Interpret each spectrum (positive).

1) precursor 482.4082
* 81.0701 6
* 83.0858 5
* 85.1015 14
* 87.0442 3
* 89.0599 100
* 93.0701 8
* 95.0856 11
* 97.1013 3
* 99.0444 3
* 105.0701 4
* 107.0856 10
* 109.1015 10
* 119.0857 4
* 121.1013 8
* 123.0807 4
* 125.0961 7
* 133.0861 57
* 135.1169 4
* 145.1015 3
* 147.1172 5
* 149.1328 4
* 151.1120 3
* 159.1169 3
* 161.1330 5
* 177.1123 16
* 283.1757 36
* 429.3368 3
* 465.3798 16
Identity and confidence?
Ion C25H56NO7+, likely [M+NH4]+ of C25H52O7; structure open. Likely class: Organooxygen compounds. (p = 0.91). It comes off at 410 s.
Structure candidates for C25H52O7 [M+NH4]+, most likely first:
- 0.30 CCCCCCCCCCCCCOCCOCCOCCOCCOCCOCCO
- 0.09 CC(C)CCCCCCCCCCOCCOCCOCCOCCOCCOCCO
- 0.61 other
Peak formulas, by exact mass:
- 81.0701 = C6H9+
- 83.0858 = C6H11+
- 85.1015 = C6H13+
- 93.0701 = C7H9+
- 95.0856 = C7H11+
- 107.0856 = C8H11+
- 109.1015 = C8H13+
- 135.1169 = C10H15+
- 149.1328 = C11H17+
- 161.1330 = C12H17+
- 283.1757 = C12H27O7+ loss of C13H29N
- 465.3798 = C25H53O7+ loss of NH3

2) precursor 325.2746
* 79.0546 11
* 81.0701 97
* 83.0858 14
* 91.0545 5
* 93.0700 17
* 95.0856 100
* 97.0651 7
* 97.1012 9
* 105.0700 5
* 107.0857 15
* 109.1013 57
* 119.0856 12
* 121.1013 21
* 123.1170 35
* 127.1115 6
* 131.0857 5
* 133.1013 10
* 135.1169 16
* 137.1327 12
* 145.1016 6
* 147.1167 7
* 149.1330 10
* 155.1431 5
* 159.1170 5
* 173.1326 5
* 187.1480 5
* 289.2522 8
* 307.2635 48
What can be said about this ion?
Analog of FA 20:2; mass difference +15.9949, +O. That gives C20H36O3 ([M+H]+). Probably an extra oxygen (hydroxylated or oxidized form); the site is not known. It comes off at 413 s.
Peak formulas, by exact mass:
- 79.0546 = C6H7+
- 81.0701 = C6H9+
- 83.0858 = C6H11+
- 91.0545 = C7H7+
- 93.0700 = C7H9+
- 95.0856 = C7H11+
- 97.0651 = C6H9O+
- 97.1012 = C7H13+
- 105.0700 = C8H9+
- 107.0857 = C8H11+
- 109.1013 = C8H13+
- 119.0856 = C9H11+
- 123.1170 = C9H15+
- 127.1115 = C8H15O+ loss of C12H22O2
- 135.1169 = C10H15+ loss of C10H22O3
- 137.1327 = C10H17+ loss of C10H20O3
- 149.1330 = C11H17+ loss of C9H20O3
- 289.2522 = C20H33O+ loss of 2 H2O
- 307.2635 = C20H35O2+ loss of H2O

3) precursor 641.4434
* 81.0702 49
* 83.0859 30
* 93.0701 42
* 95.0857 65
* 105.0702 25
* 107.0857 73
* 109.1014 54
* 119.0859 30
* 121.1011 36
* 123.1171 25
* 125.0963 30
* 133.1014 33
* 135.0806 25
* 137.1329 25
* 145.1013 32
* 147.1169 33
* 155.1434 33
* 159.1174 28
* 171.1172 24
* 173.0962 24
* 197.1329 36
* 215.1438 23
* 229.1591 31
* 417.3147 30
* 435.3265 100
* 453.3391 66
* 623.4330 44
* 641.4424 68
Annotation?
Tentative composition C39H61O7+. Another ion of the same compound would help confirm this. (p = 0.88). It comes off at 414 s.
Peak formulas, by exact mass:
- 81.0702 = C6H9+
- 83.0859 = C6H11+
- 93.0701 = C7H9+
- 95.0857 = C7H11+
- 105.0702 = C8H9+
- 107.0857 = C8H11+
- 109.1014 = C8H13+
- 119.0859 = C9H11+
- 123.1171 = C9H15+
- 137.1329 = C10H17+
- 155.1434 = C10H19O+
- 159.1174 = C12H15+
- 171.1172 = C13H15+
- 173.0962 = C12H13O+
- 197.1329 = C15H17+
- 215.1438 = C15H19O+
- 229.1591 = C16H21O+
- 417.3147 = C30H41O+
- 435.3265 = C30H43O2+
- 453.3391 = C30H45O3+ loss of C9H16O4
- 623.4330 = C39H59O6+ loss of H2O
- 641.4424 = C39H61O7+ precursor

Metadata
Instrument: Q Exactive
Run type: blank
Title: Homechem LCMS data
Keywords: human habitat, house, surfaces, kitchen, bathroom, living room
